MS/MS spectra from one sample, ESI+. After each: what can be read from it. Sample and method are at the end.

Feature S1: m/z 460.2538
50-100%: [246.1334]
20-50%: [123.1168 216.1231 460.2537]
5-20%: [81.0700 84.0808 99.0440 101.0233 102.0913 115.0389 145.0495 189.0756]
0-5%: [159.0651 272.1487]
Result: Ion formula probably C22H38NO9+. Retention 127 s.
Fragment ions: 81.0700: C6H9+; 84.0808: C5H10N+; 99.0440: C5H7O2+; 101.0233: C4H5O3+; 102.0913: C5H12NO+; 115.0389: C5H7O3+; 123.1168: C9H15+; 145.0495: C6H9O4+; 159.0651: C7H11O4+; 189.0756: C8H13O5+; 216.1231: C10H18NO4+; 246.1334: C11H20NO5+; 272.1487: C13H22NO5+; 460.2537: precursor

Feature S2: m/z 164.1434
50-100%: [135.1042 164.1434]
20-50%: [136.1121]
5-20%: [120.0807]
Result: C11H18N+; most likely C11H17N as [M+H]+. No structure assigned. Class: Benzene and substituted derivatives. Retention 115 s.
Fragment ions: 120.0807: C8H10N+; 135.1042: C9H13N+•; 136.1121: C9H14N+; 164.1434: precursor
Possible structures for C11H17N [M+H]+ (probability): N,N-diethyl-3-methylaniline, CCN(CC)c1cccc(C)c1 (0.48); N,N-diethyl-4-methylaniline, CCN(CC)c1ccc(C)cc1 (0.04); not listed (0.48)

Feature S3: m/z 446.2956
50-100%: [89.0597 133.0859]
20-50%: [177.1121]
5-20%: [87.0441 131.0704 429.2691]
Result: C19H44NO10+; most likely C19H40O10 as [M+NH4]+. No structure assigned. Class: Organooxygen compounds. Retention 132 s.
Fragment ions: 87.0441: C4H7O2+; 89.0597: C4H9O2+; 131.0704: C6H11O3+; 133.0859: C6H13O3+; 177.1121: C8H17O4+; 429.2691: C19H41O10+
Possible structures for C19H40O10 [M+NH4]+ (probability): CC(O)COCCOCCOCCOCCOCCOCCOCCOCCO (0.27); CC(CO)OCCOCCOCCOCCOCCOCCOCCOCCO (in silico) (0.09); nonaethylene glycol monomethyl ether, COCCOCCOCCOCCOCCOCCOCCOCCOCCO (0.07); OCCCOCCOCCOCCOCCOCCOCCOCCOCCO (in silico) (0.04); not listed (0.53)

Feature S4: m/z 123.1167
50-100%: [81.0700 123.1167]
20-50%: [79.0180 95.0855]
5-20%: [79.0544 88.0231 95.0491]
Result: Ion formula C9H15+; adduct and structure open. Retention 110 s.
Fragment ions: 79.0544: C6H7+; 81.0700: C6H9+; 95.0855: C7H11+; 123.1167: precursor

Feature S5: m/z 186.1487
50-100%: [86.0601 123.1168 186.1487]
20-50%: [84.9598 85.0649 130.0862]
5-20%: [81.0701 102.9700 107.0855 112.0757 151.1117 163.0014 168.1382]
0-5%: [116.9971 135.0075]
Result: Ion formula C10H20NO2+; adduct and structure open. Retention 103 s.
Fragment ions: 81.0701: C6H9+; 85.0649: C5H9O+; 86.0601: C4H8NO+; 107.0855: C8H11+; 112.0757: C6H10NO+; 123.1168: C9H15+; 130.0862: C6H12NO2+; 151.1117: C10H15O+; 168.1382: C10H18NO+; 186.1487: precursor

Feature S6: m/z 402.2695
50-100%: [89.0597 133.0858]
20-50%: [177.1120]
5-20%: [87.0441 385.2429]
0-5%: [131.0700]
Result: C17H40NO9+; most likely C17H36O9 as [M+NH4]+. No structure assigned. Class: Organooxygen compounds. Retention 126 s.
Fragment ions: 87.0441: C4H7O2+; 89.0597: C4H9O2+; 131.0700: C6H11O3+; 133.0858: C6H13O3+; 177.1120: C8H17O4+; 385.2429: C17H37O9+
Possible structures for C17H36O9 [M+NH4]+ (probability): COCCOCCOCCOCCOCCOCCOCCOCCO (0.23); OCCOCCOCCOCCCOCCOCCOCCOCCO (in silico) (0.06); OCCOCCOCCCOCCOCCOCCOCCOCCO (in silico) (0.03); not listed (0.68)

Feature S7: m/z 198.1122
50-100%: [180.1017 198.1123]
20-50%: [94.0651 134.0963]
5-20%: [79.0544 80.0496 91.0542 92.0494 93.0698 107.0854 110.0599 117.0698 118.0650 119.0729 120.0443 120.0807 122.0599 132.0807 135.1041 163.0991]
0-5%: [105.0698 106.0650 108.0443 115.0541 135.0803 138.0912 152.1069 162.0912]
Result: C10H16NO3+; most likely C10H15NO3 as [M+H]+. No structure assigned. Retention 75 s.
Fragment ions: 79.0544: C6H7+; 80.0496: C5H6N+; 91.0542: C7H7+; 92.0494: C6H6N+; 93.0698: C7H9+; 94.0651: C6H8N+; 105.0698: C8H9+; 106.0650: C7H8N+; 107.0854: C8H11+; 108.0443: C6H6NO+; 110.0599: C6H8NO+; 115.0541: C9H7+; 117.0698: C9H9+; 118.0650: C8H8N+; 120.0443: C7H6NO+; 120.0807: C8H10N+; 122.0599: C7H8NO+; 132.0807: C9H10N+; 134.0963: C9H12N+; 135.0803: C9H11O+; 138.0912: C8H12NO+; 152.1069: C9H14NO+; 162.0912: C10H12NO+; 180.1017: C10H14NO2+; 198.1123: precursor

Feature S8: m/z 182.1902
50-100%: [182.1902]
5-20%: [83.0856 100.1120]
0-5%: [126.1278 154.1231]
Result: Ion formula C12H24N+; adduct and structure open. Retention 139 s.
Fragment ions: 83.0856: C6H11+; 100.1120: C6H14N+; 126.1278: C8H16N+; 182.1902: precursor

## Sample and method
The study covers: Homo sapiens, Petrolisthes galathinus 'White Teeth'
Mass spectrometer: Q Exactive
Run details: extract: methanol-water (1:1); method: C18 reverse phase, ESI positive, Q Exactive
Study: phase2 1000 teeth
Accession: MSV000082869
